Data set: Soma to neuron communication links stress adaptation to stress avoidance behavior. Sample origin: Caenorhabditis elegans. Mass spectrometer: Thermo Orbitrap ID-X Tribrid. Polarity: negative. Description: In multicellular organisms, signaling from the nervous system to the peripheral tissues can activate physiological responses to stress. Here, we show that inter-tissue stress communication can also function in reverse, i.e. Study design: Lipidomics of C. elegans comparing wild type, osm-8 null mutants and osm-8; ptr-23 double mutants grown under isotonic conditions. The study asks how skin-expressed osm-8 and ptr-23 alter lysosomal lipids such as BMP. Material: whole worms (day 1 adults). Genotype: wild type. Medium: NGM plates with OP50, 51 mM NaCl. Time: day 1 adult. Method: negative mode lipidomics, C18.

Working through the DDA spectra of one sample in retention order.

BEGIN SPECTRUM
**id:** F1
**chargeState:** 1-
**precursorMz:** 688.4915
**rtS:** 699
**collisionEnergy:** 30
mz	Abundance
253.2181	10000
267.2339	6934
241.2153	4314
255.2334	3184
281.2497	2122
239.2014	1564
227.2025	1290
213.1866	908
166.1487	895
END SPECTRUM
Likely formula C37H72NO8P ([M-H]-, ion C37H71NO8P-). Class: Glycerophospholipids.
Annotated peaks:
  213.1866: C13H25O2-
  227.2025: C14H27O2-
  239.2014: C15H27O2-
  253.2181: C16H29O2-
  255.2334: C16H31O2-
  267.2339: C17H31O2-

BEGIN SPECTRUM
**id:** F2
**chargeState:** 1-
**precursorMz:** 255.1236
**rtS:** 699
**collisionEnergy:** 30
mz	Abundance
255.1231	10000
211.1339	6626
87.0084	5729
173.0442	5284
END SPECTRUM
Ion formula C13H19O5-; adduct and structure open.
Annotated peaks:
  87.0084: C3H3O3- (loss of C10H16O2)
  211.1339: C12H19O3- (loss of CO2)
  255.1231: precursor

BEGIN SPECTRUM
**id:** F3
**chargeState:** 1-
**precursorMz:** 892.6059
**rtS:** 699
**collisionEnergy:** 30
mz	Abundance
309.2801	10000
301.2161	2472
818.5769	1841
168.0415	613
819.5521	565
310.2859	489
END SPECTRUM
Likely formula C48H84NO8P ([M+CH3COO]-, ion C50H87NO10P-). Class: Glycerophospholipids.
Annotated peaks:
  309.2801: C20H37O2-
